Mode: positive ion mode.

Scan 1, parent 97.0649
53.003 -> 1 C3HO+ (loss of C3H8)
55.018 -> 3 C3H3O+ (loss of C3H6)
55.055 -> 5 C4H7+ (loss of C2H2O)
57.034 -> 1 C3H5O+ (loss of C3H4)
67.054 -> 5 C5H7+ (loss of CH2O)
69.034 -> 1 C4H5O+ (loss of C2H4)
69.070 -> 12 C5H9+ (loss of CO)
79.054 -> 13 C6H7+ (loss of H2O)
95.049 -> 2
97.065 -> 100 C6H9O+ precursor
Likely formula C6H8O ([M+H]+, ion C6H9O+). Estimated probability 0.74. Elutes at 18.5 min.
Candidates for C6H8O [M+H]+, with the chance of each: 2-cyclohexen-1-one, O=C1C=CCCC1 (0.13); something else (0.87)

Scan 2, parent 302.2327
57.070 -> 38 C4H9+
59.049 -> 12 C3H7O+
65.976 -> 9
69.070 -> 18 C5H9+
71.086 -> 20 C5H11+
73.888 -> 9
81.070 -> 11 C6H9+
83.086 -> 14 C6H11+
85.101 -> 24 C6H13+
92.071 -> 100 C3H10NO2+
93.070 -> 13 C7H9+
95.086 -> 72 C7H11+
97.065 -> 16 C6H9O+
107.086 -> 16 C8H11+
109.101 -> 31 C8H13+
121.101 -> 13 C9H13+
130.846 -> 9
135.117 -> 56 C10H15+
153.128 -> 29 C10H17O+
210.236 -> 12
284.172 -> 16
284.210 -> 12
Composition C16H32NO4+; not identified further. Estimated probability 1.00. Elutes at 18.4 min.

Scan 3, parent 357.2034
62.982 -> 2
81.070 -> 1 C6H9+
83.086 -> 1 C6H11+
95.086 -> 3 C7H11+
105.070 -> 1 C8H9+
107.085 -> 1 C8H11+
109.101 -> 2 C8H13+
111.081 -> 2 C7H11O+
121.102 -> 3 C9H13+
123.081 -> 2 C8H11O+
133.101 -> 2 C10H13+
135.117 -> 2 C10H15+
143.086 -> 1 C11H11+
145.101 -> 2 C11H13+
147.081 -> 1 C10H11O+
151.076 -> 4 C9H11O2+
159.117 -> 1 C12H15+
161.133 -> 1 C12H17+
163.113 -> 2 C11H15O+
169.101 -> 1 C13H13+
189.128 -> 2 C13H17O+
226.118 -> 1
283.133 -> 1
295.204 -> 1 C19H28NaO+ (loss of CH2O3)
297.186 -> 2 C20H25O2+ (loss of H5NaO2)
301.142 -> 2 C16H22NaO4+ (loss of C4H8)
311.201 -> 3
313.176 -> 2
313.215 -> 2 C19H30NaO2+ (loss of CO2)
321.185 -> 2
325.141 -> 2
325.180 -> 3
339.159 -> 2
339.194 -> 13 C20H28NaO3+ (loss of H2O)
339.232 -> 3
357.204 -> 100 C20H30NaO4+ precursor
Likely formula C20H30O4 ([M+Na]+, ion C20H30NaO4+). Estimated probability 0.95. Elutes at 18.2 min.

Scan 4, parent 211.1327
57.070 -> 4 C4H9+
59.049 -> 5 C3H7O+
69.070 -> 3
79.054 -> 4 C6H7+
81.070 -> 2
83.086 -> 2
91.054 -> 6 C7H7+
93.070 -> 24 C7H9+
95.086 -> 10 C7H11+
96.089 -> 2
97.065 -> 4 C6H9O+
103.039 -> 2
107.086 -> 28 C8H11+
109.101 -> 6 C8H13+
111.081 -> 2
117.055 -> 2
119.086 -> 6 C9H11+ (loss of C3H8O3)
126.100 -> 2
135.117 -> 83 C10H15+ (loss of C2H4O3)
137.124 -> 2
153.128 -> 21 C10H17O+ (loss of C2H2O2)
154.131 -> 3
155.071 -> 11 C8H11O3+ (loss of C4H8)
155.086 -> 2
155.134 -> 5
169.086 -> 5 C9H13O3+ (loss of C3H6)
169.101 -> 4
183.117 -> 2
193.123 -> 2
211.133 -> 100 C12H19O3+ precursor
Composition C12H19O3+; not identified further. Estimated probability 0.98. Elutes at 18.5 min.

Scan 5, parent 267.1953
55.055 -> 3 C4H7+
57.070 -> 17 C4H9+
59.049 -> 14 C3H7O+
69.070 -> 9 C5H9+
83.086 -> 18 C6H11+
85.101 -> 4 C6H13+
93.070 -> 9 C7H9+
95.086 -> 9 C7H11+
97.101 -> 6 C7H13+
101.024 -> 4
107.086 -> 33 C8H11+
109.101 -> 7 C8H13+
117.055 -> 12 C5H9O3+
119.086 -> 3
121.101 -> 27 C9H13+
123.117 -> 3 C9H15+
125.096 -> 6 C8H13O+
133.102 -> 3
135.117 -> 100 C10H15+
149.133 -> 18 C11H17+
153.128 -> 5 C10H17O+
155.070 -> 3 C8H11O3+
167.143 -> 2 C11H19O+
169.086 -> 3 C9H13O3+ (loss of C7H14)
179.107 -> 5 C11H15O2+ (loss of C5H12O)
183.102 -> 10 C10H15O3+ (loss of C6H12)
191.180 -> 32 C14H23+ (loss of C2H4O3)
193.122 -> 5 C12H17O2+ (loss of C4H10O)
197.117 -> 5 C11H17O3+ (loss of C5H10)
209.190 -> 9 C14H25O+ (loss of C2H2O2)
211.133 -> 24 C12H19O3+ (loss of C4H8)
225.149 -> 16 C13H21O3+ (loss of C3H6)
267.196 -> 96 C16H27O3+ precursor
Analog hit: 2,4,7,9-Tetramethyl-5-decyne-4,7-diol | CC(C)CC(C)(O)C#CC(C)(O)CC(C)C | [M+H-H2O]+ | delta +58.0055 | +C2H2O2. That gives C16H27O3+. Treat the relationship as a lead only. Elutes at 18.6 min.

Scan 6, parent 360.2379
55.055 -> 2
57.070 -> 8 C4H9+
59.049 -> 10 C3H7O+
69.070 -> 6 C5H9+
83.086 -> 20 C6H11+
93.070 -> 8 C7H9+
95.086 -> 13 C7H11+
97.101 -> 2
107.086 -> 24 C8H11+
109.101 -> 11 C8H13+
117.055 -> 8 C5H9O3+
119.086 -> 3
121.101 -> 25 C9H13+
123.117 -> 3
125.096 -> 7 C8H13O+
135.117 -> 100 C10H15+
149.133 -> 12 C11H17+
153.128 -> 3
191.180 -> 15 C14H23+
209.190 -> 6 C14H25O+
Likely formula C18H30O6 ([M+NH4]+, ion C18H34NO6+). Another ion of the same compound would help confirm this. Estimated probability 0.90. Elutes at 18.4 min.

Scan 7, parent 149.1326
55.055 -> 2
57.070 -> 3 C4H9+ (loss of C7H8)
65.039 -> 2 C5H5+ (loss of C6H12)
69.070 -> 4 C5H9+ (loss of C6H8)
79.054 -> 3 C6H7+ (loss of C5H10)
81.070 -> 2
91.054 -> 3 C7H7+ (loss of C4H10)
93.070 -> 16 C7H9+ (loss of C4H8)
105.034 -> 1
105.070 -> 8 C8H9+ (loss of C3H8)
107.086 -> 43 C8H11+ (loss of C3H6)
119.086 -> 3 C9H11+ (loss of C2H6)
121.029 -> 6
121.040 -> 1
121.065 -> 3
121.101 -> 48 C9H13+ (loss of C2H4)
123.081 -> 2
131.086 -> 2
133.101 -> 23 C10H13+ (loss of CH4)
134.109 -> 13 C10H14+•
149.133 -> 100 C11H17+ precursor
Composition C11H17+; not identified further. Estimated probability 1.00. Possibly an in-source product of scan 5. Elutes at 18.6 min.

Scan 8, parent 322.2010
123.117 -> 2
143.086 -> 45 C11H11+
185.133 -> 64 C14H17+
203.107 -> 22 C13H15O2+
213.128 -> 100 C15H17O+
245.154 -> 54 C16H21O2+ (loss of C2H7NO2)
273.149 -> 22 C17H21O3+ (loss of CH7NO)
276.184 -> 2
290.209 -> 4
Likely formula C18H24O4 ([M+NH4]+, ion C18H28NO4+). Estimated probability 0.99. Elutes at 18.5 min.

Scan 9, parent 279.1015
57.070 -> 3
69.070 -> 3
81.070 -> 6 C6H9+
83.086 -> 3
95.086 -> 6
109.101 -> 4
111.081 -> 2
121.101 -> 2
123.117 -> 4
133.102 -> 3
137.097 -> 3
147.117 -> 3
149.024 -> 6 C8H5O3+
167.086 -> 24 C13H11+
173.132 -> 2
179.086 -> 7 C14H11+
195.081 -> 37 C14H11O+ (loss of C4H4O2)
195.117 -> 3
201.164 -> 3
205.065 -> 4 C15H9O+ (loss of C3H6O2)
205.102 -> 3
219.138 -> 2
223.076 -> 100 C15H11O2+ (loss of C3H4O)
223.112 -> 3
223.149 -> 2
233.060 -> 18 C16H9O2+ (loss of C2H6O)
233.097 -> 3
247.132 -> 3
251.070 -> 21 C16H11O3+ (loss of C2H4)
251.107 -> 4 C17H15O2+ (loss of CO)
251.143 -> 3
261.092 -> 3
261.127 -> 2
261.148 -> 3
261.163 -> 2
261.185 -> 6
Composition C18H15O3+; not identified further. Estimated probability 0.99. Elutes at 18.3 min.

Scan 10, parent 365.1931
57.070 -> 2
59.049 -> 3
69.070 -> 2
83.086 -> 6 C6H11+
93.070 -> 4 C7H9+
95.086 -> 3
99.005 -> 100 C2H4NaO3+
107.086 -> 10 C8H11+
109.101 -> 4
117.055 -> 2
121.101 -> 10 C9H13+
135.117 -> 41 C10H15+
149.133 -> 5 C11H17+
191.180 -> 7 C14H23+
231.172 -> 3
289.178 -> 8 C16H26NaO3+ (loss of C2H4O3)
365.193 -> 5 C18H30NaO6+ precursor
Likely formula C18H30O6 ([M+Na]+, ion C18H30NaO6+). Estimated probability 0.97. Elutes at 18.4 min.

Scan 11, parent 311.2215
57.070 -> 11 C4H9+
59.049 -> 2
83.049 -> 2
83.086 -> 6 C6H11+
85.065 -> 3
85.101 -> 6 C6H13+
95.086 -> 11 C7H11+
97.065 -> 4
100.076 -> 2
103.039 -> 33 C4H7O3+
107.086 -> 5 C8H11+
109.101 -> 6 C8H13+
111.081 -> 6 C7H11O+
116.053 -> 3
118.972 -> 2
121.101 -> 4
125.096 -> 11 C8H13O+
135.117 -> 14 C10H15+
139.112 -> 3
153.128 -> 33 C10H17O+
156.138 -> 2
167.143 -> 14 C11H19O+
172.115 -> 2
191.180 -> 3
209.190 -> 100 C14H25O+
311.220 -> 5 C18H31O4+ precursor
Composition C18H31O4+; not identified further. Another ion of the same compound would help confirm this. Estimated probability 0.90. Elutes at 18.6 min.

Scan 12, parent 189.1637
55.055 -> 2 C4H7+
69.034 -> 1
69.070 -> 4 C5H9+
81.070 -> 3 C6H9+
83.086 -> 4 C6H11+
87.018 -> 1
90.935 -> 1
91.054 -> 1 C7H7+ (loss of C7H14)
93.070 -> 1 C7H9+ (loss of C7H12)
95.086 -> 7 C7H11+ (loss of C7H10)
102.125 -> 1
105.070 -> 6 C8H9+ (loss of C6H12)
107.086 -> 3 C8H11+ (loss of C6H10)
109.101 -> 2 C8H13+ (loss of C6H8)
117.070 -> 1
119.086 -> 17 C9H11+ (loss of C5H10)
121.101 -> 3 C9H13+ (loss of C5H8)
131.086 -> 1 C10H11+ (loss of C4H10)
133.101 -> 28 C10H13+ (loss of C4H8)
135.117 -> 1
143.086 -> 2
145.101 -> 2 C11H13+ (loss of C3H8)
147.081 -> 2
147.117 -> 18 C11H15+ (loss of C3H6)
159.117 -> 1
161.096 -> 2
161.133 -> 4 C12H17+ (loss of C2H4)
171.081 -> 1
171.117 -> 4
180.911 -> 1
187.149 -> 1
189.164 -> 100 C14H21+ precursor
Composition C14H21+; not identified further. Estimated probability 1.00. Elutes at 18.5 min.

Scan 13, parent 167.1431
57.070 -> 1
59.049 -> 3 C3H7O+
69.070 -> 1
71.049 -> 1
73.065 -> 3 C4H9O+ (loss of C7H10)
79.054 -> 1 C6H7+ (loss of C5H12O)
81.070 -> 2 C6H9+ (loss of C5H10O)
83.086 -> 1
87.080 -> 1
93.070 -> 7 C7H9+ (loss of C4H10O)
95.086 -> 1 C7H11+ (loss of C4H8O)
97.065 -> 1
107.001 -> 1
107.086 -> 10 C8H11+ (loss of C3H8O)
109.065 -> 1
109.101 -> 3 C8H13+ (loss of C3H6O)
111.081 -> 30 C7H11O+ (loss of C4H8)
121.017 -> 4
121.101 -> 2 C9H13+ (loss of C2H6O)
123.081 -> 1
123.117 -> 1
125.096 -> 5 C8H13O+ (loss of C3H6)
135.032 -> 1
135.044 -> 1
135.117 -> 8 C10H15+ (loss of CH4O)
139.027 -> 1
149.023 -> 1
149.060 -> 1
149.096 -> 1
149.133 -> 2 C11H17+ (loss of H2O)
152.951 -> 1
154.967 -> 1
167.143 -> 100 C11H19O+ precursor
Composition C11H19O+; not identified further. Estimated probability 1.00. Elutes at 18.6 min.

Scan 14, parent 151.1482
56.942 -> 2
57.070 -> 28 C4H9+ (loss of C7H10)
67.054 -> 5 C5H7+ (loss of C6H12)
69.070 -> 4
71.086 -> 3
72.937 -> 4
81.070 -> 7 C6H9+ (loss of C5H10)
86.953 -> 2
88.969 -> 7
90.948 -> 10
91.024 -> 5
95.086 -> 100 C7H11+ (loss of C4H8)
102.948 -> 4
104.964 -> 57
105.040 -> 5
105.070 -> 2
109.035 -> 3
109.101 -> 67 C8H13+ (loss of C3H6)
118.979 -> 22
119.019 -> 2
122.974 -> 26
123.050 -> 2
123.081 -> 2
123.117 -> 12 C9H15+ (loss of C2H4)
136.089 -> 3
136.990 -> 22
151.148 -> 65 C11H19+ precursor
Composition C11H19+; not identified further. May be an in-source fragment. Estimated probability 0.97. Elutes at 18.4 min.

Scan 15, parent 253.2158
57.070 -> 13 C4H9+
59.049 -> 7 C3H7O+
69.070 -> 10 C5H9+
73.028 -> 6 C3H5O2+
83.086 -> 15 C6H11+
85.065 -> 4
85.101 -> 8 C6H13+
87.044 -> 11 C4H7O2+
93.070 -> 5 C7H9+
95.086 -> 14 C7H11+
97.101 -> 5 C7H13+
103.076 -> 5 C5H11O2+
107.086 -> 10 C8H11+
109.101 -> 8 C8H13+
111.081 -> 5 C7H11O+
113.060 -> 14 C6H9O2+
119.086 -> 5 C9H11+
121.101 -> 11 C9H13+
123.117 -> 4 C9H15+
125.096 -> 14 C8H13O+
125.133 -> 5 C9H17+
127.075 -> 19 C7H11O2+
129.091 -> 6 C7H13O2+
135.117 -> 38 C10H15+
137.133 -> 7 C10H17+
141.091 -> 100 C8H13O2+
149.133 -> 5 C11H17+
153.128 -> 28 C10H17O+
167.143 -> 13 C11H19O+ (loss of C5H10O)
169.123 -> 16 C10H17O2+ (loss of C6H12)
191.180 -> 15 C14H23+ (loss of C2H6O2)
197.133 -> 5
197.154 -> 38 C12H21O2+ (loss of C4H8)
203.180 -> 4 C15H23+ (loss of CH6O2)
209.190 -> 73 C14H25O+ (loss of C2H4O)
253.216 -> 59 C16H29O2+ precursor
Composition C16H29O2+; not identified further. Estimated probability 0.98. Elutes at 18.7 min.

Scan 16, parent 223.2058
57.070 -> 7 C4H9+
59.049 -> 8 C3H7O+
69.070 -> 3 C5H9+
71.086 -> 1
73.065 -> 27 C4H9O+
81.070 -> 1
83.086 -> 4 C6H11+
85.101 -> 1
87.081 -> 1
93.070 -> 2 C7H9+
95.086 -> 2 C7H11+
97.101 -> 1
101.096 -> 1
107.086 -> 6 C8H11+
109.101 -> 3 C8H13+
111.081 -> 5 C7H11O+
115.112 -> 4 C7H15O+
121.101 -> 9 C9H13+
123.117 -> 1
125.096 -> 4 C8H13O+ (loss of C7H14)
135.117 -> 35 C10H15+ (loss of C5H12O)
137.133 -> 2 C10H17+ (loss of C5H10O)
139.112 -> 6 C9H15O+ (loss of C6H12)
149.096 -> 1
149.133 -> 4 C11H17+ (loss of C4H10O)
153.128 -> 1
166.135 -> 1
167.086 -> 7
167.143 -> 22 C11H19O+ (loss of C4H8)
177.070 -> 1
180.151 -> 1
181.159 -> 11 C12H21O+ (loss of C3H6)
191.180 -> 11 C14H23+ (loss of CH4O)
195.081 -> 5
205.123 -> 1
223.206 -> 100 C15H27O+ precursor
Composition C15H27O+; not identified further. Estimated probability 1.00. Elutes at 18.4 min.

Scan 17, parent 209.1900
55.054 -> 1
57.070 -> 5 C4H9+
59.049 -> 4 C3H7O+
69.034 -> 1
69.070 -> 2 C5H9+
71.086 -> 2 C5H11+
81.070 -> 2 C6H9+
83.049 -> 1 C5H7O+
83.086 -> 7 C6H11+
85.065 -> 2 C5H9O+
85.101 -> 3 C6H13+
93.070 -> 1 C7H9+
95.086 -> 15 C7H11+
97.065 -> 3 C6H9O+
97.101 -> 2 C7H13+
99.081 -> 1
107.086 -> 4 C8H11+
109.101 -> 7 C8H13+
111.081 -> 4 C7H11O+ (loss of C7H14)
111.117 -> 1
121.101 -> 4 C9H13+ (loss of C5H12O)
123.117 -> 2 C9H15+ (loss of C5H10O)
125.096 -> 16 C8H13O+ (loss of C6H12)
135.117 -> 12 C10H15+ (loss of C4H10O)
137.133 -> 1 C10H17+ (loss of C4H8O)
139.112 -> 3 C9H15O+ (loss of C5H10)
149.133 -> 2 C11H17+ (loss of C3H8O)
151.148 -> 3 C11H19+ (loss of C3H6O)
153.128 -> 24 C10H17O+ (loss of C4H8)
167.143 -> 7 C11H19O+ (loss of C3H6)
191.180 -> 3 C14H23+ (loss of H2O)
209.190 -> 100 C14H25O+ precursor
Composition C14H25O+; not identified further. Estimated probability 1.00. Elutes at 18.5 min.

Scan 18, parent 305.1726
69.070 -> 2 C5H9+
81.070 -> 4 C6H9+
83.085 -> 2 C6H11+
95.086 -> 7 C7H11+
99.005 -> 4 C2H4NaO3+
105.070 -> 3 C8H9+
107.086 -> 3 C8H11+
109.065 -> 3 C7H9O+
109.101 -> 7 C8H13+
111.081 -> 4 C7H11O+
119.086 -> 3 C9H11+
121.101 -> 5 C9H13+
123.081 -> 4 C8H11O+
133.101 -> 5 C10H13+
135.117 -> 4 C10H15+
137.096 -> 3 C9H13O+
147.117 -> 3 C11H15+
157.101 -> 2 C12H13+
159.117 -> 4 C12H15+
165.128 -> 2 C11H17O+
173.133 -> 2 C13H17+
199.148 -> 2 C15H19+
203.107 -> 3 C13H15O2+
217.159 -> 2 C15H21O+ (loss of CH5NaO3)
229.157 -> 4 C14H22NaO+ (loss of C2H4O3)
231.174 -> 3 C16H23O+ (loss of H3NaO3)
241.196 -> 3
245.154 -> 2 C16H21O2+ (loss of H5NaO2)
245.189 -> 3
259.169 -> 5
259.206 -> 5
269.189 -> 3
273.147 -> 5 C15H22NaO3+ (loss of CH4O)
287.163 -> 6 C16H24NaO3+ (loss of H2O)
287.200 -> 7
305.173 -> 100 C16H26NaO4+ precursor
Composition C16H26NaO4+; not identified further. Another ion of the same compound would help confirm this. Estimated probability 0.92. Elutes at 18.3 min.

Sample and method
Mass spectrometer: Q Exactive HF
This injection: extract: solid-phase extraction (HLB disk), acetonitrile/water 10:90; material: river surface water; method: LC-HRMS Q Exactive HF, positive mode; setting: river, Luxembourg monitoring
Dataset: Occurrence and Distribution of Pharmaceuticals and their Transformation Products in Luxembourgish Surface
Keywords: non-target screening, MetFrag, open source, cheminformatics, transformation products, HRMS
